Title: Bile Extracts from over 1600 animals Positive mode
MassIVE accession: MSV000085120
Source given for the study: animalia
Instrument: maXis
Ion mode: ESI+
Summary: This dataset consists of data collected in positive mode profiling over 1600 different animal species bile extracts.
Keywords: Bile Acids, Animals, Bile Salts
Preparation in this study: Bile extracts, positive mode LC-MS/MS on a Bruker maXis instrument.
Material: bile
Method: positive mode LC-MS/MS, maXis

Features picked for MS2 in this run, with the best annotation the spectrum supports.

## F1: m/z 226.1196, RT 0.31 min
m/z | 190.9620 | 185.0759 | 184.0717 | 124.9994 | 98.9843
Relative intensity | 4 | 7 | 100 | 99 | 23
assignment | - | - | C5H15NO4P+ (loss of C3H6) | C2H6O4P+ | H4O4P+
Interpretation: Composition C8H21NO4P+; not identified further.

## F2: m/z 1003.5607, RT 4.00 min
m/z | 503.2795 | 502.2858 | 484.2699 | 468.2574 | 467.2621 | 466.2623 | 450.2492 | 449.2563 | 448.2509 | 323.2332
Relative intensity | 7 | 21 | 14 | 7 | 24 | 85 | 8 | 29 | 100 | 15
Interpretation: Composition C50H87N2O14S2+; not identified further.
Possible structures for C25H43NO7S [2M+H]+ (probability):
CC(CC(=O)NCCS(=O)(=O)O)C1CCC2C3C(O)CC4CC(O)CCC4(C)C3CC(O)C12C 30%
CC12CCC(O)CC1CC(O)C1C2CC(O)C2(C)C(CCCC(=O)NCCS(=O)(=O)O)CCC12 4%
none of these 66%

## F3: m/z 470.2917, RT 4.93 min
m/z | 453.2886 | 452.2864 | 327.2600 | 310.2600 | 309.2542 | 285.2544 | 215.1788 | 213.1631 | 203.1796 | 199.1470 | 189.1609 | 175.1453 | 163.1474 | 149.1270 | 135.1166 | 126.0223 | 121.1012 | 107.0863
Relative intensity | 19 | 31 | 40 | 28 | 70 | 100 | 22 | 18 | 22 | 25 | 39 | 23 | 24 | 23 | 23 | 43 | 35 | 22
assignment | - | - | - | - | C23H33+ | C21H33+ | C16H23+ | C16H21+ | C15H23+ | C15H19+ | - | - | C12H19+ | - | C10H15+ | C2H8NO3S+ | C9H13+ | C8H11+
Interpretation: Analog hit: a known compound | CC(CC(=O)NCCS(=O)(=O)O)C1CCC2C3C(O)CC4CC(O)CCC4(C)C3CCC12C | [M+H-H2O]+ | delta +2.0157 | +H2. 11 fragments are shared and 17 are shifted. Ion formula C25H44NO5S+. The formula is firmer than the structure.

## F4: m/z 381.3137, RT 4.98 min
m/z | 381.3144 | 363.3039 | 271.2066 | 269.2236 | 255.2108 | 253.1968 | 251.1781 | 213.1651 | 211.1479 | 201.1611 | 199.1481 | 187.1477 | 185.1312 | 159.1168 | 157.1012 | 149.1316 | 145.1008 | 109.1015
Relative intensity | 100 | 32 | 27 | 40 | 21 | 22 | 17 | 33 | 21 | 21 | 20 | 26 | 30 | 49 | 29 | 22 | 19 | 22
assignment | C27H41O+ precursor | C27H39+ (loss of H2O) | C19H27O+ | C20H29+ | C19H27+ | C19H25+ | C19H23+ | C16H21+ | C16H19+ | - | C15H19+ | C14H19+ | C14H17+ | C12H15+ | C12H13+ | C11H17+ | C11H13+ | C8H13+
Interpretation: Composition C27H41O+; not identified further.

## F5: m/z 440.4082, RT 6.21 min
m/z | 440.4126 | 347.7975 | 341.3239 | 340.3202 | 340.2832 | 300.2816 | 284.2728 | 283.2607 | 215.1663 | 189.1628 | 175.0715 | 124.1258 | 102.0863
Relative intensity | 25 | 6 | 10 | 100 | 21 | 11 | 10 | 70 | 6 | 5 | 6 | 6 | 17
assignment | C27H54NO3+ precursor | - | - | C21H42NO2+ | C20H38NO3+ | - | - | C18H35O2+ | - | C14H21+ | - | - | -
Interpretation: Likely formula C27H53NO3 ([M+H]+, ion C27H54NO3+). Likely class: Fatty Acyls.
Possible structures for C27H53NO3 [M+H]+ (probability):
CCCCCCCCCCCCCCCC(=O)OCCN1C(C)(C)CC(O)CC1(C)C (in silico) 21%
none of these 79%
